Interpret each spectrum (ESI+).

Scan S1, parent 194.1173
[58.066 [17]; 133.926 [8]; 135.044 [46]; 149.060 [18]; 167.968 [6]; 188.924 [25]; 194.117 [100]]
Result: Ion formula C11H16NO2+; adduct and structure open. Elutes at 26.3 min.
Ranked candidates for C11H15NO2 [M+H]+: 3,4-Methylenedioxy-N-methylamphetamine (MDMA), CNC(C)Cc1ccc2c(c1)OCO2: 0.42; 1,3-Benzodioxolylbutanamine, CCC(N)Cc1ccc2c(c1)OCO2: 0.07; Lobivine, CN(C)CCc1ccc2c(c1)OCO2: 0.06; 3,4-Methylenedioxyphentermine, CC(C)(N)Cc1ccc2c(c1)OCO2: 0.04; not listed: 0.41

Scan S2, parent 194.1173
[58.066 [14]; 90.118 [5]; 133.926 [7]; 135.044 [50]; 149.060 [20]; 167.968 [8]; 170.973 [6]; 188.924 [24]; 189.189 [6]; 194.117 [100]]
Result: Ion formula C11H16NO2+; adduct and structure open. Elutes at 26.4 min.
Ranked candidates for C11H15NO2 [M+H]+: 3,4-Methylenedioxy-N-methylamphetamine (MDMA), CNC(C)Cc1ccc2c(c1)OCO2: 0.42; 1,3-Benzodioxolylbutanamine, CCC(N)Cc1ccc2c(c1)OCO2: 0.07; Lobivine, CN(C)CCc1ccc2c(c1)OCO2: 0.06; 3,4-Methylenedioxyphentermine, CC(C)(N)Cc1ccc2c(c1)OCO2: 0.04; not listed: 0.41

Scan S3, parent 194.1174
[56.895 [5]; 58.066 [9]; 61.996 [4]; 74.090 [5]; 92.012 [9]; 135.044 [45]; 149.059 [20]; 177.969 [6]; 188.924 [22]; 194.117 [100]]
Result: Ion formula C11H16NO2+; adduct and structure open. Elutes at 26.6 min.
Ranked candidates for C11H15NO2 [M+H]+: 3,4-Methylenedioxy-N-methylamphetamine (MDMA), CNC(C)Cc1ccc2c(c1)OCO2: 0.40; 1,3-Benzodioxolylbutanamine, CCC(N)Cc1ccc2c(c1)OCO2: 0.07; Lobivine, CN(C)CCc1ccc2c(c1)OCO2: 0.06; 3,4-Methylenedioxyphentermine, CC(C)(N)Cc1ccc2c(c1)OCO2: 0.04; not listed: 0.43

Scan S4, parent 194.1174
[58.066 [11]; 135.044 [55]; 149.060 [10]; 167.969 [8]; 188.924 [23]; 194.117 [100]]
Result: Ion formula C11H16NO2+; adduct and structure open. Elutes at 27.0 min.
Ranked candidates for C11H15NO2 [M+H]+: 3,4-Methylenedioxy-N-methylamphetamine (MDMA), CNC(C)Cc1ccc2c(c1)OCO2: 0.42; 1,3-Benzodioxolylbutanamine, CCC(N)Cc1ccc2c(c1)OCO2: 0.07; Lobivine, CN(C)CCc1ccc2c(c1)OCO2: 0.06; 3,4-Methylenedioxyphentermine, CC(C)(N)Cc1ccc2c(c1)OCO2: 0.04; not listed: 0.41

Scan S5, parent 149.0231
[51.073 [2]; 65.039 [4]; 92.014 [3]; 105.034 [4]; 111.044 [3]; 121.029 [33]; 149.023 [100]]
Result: Main product ions: 121.029 C7H5O2+, 105.034 C7H5O+, 65.039 C5H5+. Ion formula C8H5O3+; adduct and structure open. Elutes at 27.9 min.

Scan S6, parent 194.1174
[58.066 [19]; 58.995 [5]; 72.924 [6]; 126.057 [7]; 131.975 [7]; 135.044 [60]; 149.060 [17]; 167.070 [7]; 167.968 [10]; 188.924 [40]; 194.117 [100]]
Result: Ion formula C11H16NO2+; adduct and structure open. Elutes at 28.1 min.
Ranked candidates for C11H15NO2 [M+H]+: 3,4-Methylenedioxy-N-methylamphetamine (MDMA), CNC(C)Cc1ccc2c(c1)OCO2: 0.41; 1,3-Benzodioxolylbutanamine, CCC(N)Cc1ccc2c(c1)OCO2: 0.07; Lobivine, CN(C)CCc1ccc2c(c1)OCO2: 0.06; 3,4-Methylenedioxyphentermine, CC(C)(N)Cc1ccc2c(c1)OCO2: 0.04; not listed: 0.42

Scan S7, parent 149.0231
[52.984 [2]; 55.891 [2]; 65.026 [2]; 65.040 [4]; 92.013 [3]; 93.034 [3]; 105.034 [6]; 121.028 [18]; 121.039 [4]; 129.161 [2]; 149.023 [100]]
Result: Main product ions: 121.028 C7H5O2+, 105.034 C7H5O+, 93.034 C6H5O+, 65.040 C5H5+. Ion formula C8H5O3+; adduct and structure open. Elutes at 29.0 min.

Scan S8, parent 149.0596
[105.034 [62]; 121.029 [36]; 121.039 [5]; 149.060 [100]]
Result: Main product ions: 121.029 C7H5O2+, 105.034 C7H5O+. Ion C9H9O2+, likely [M+H]+ of C9H8O2; structure open. Elutes at 29.0 min.
Ranked candidates for C9H8O2 [M+H]+: Vinyl benzoate, C=COC(=O)c1ccccc1: 0.30; 6,7-didehydro-3,4-dihydro-2H-benzo[b][1,4]dioxepine, c1ccc2c(c#1)OCCCO2: 0.05; not listed: 0.65

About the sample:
Instrument: Q Exactive
Sample metadata: run type: blank; method: iterative inclusion list acquisition
Project: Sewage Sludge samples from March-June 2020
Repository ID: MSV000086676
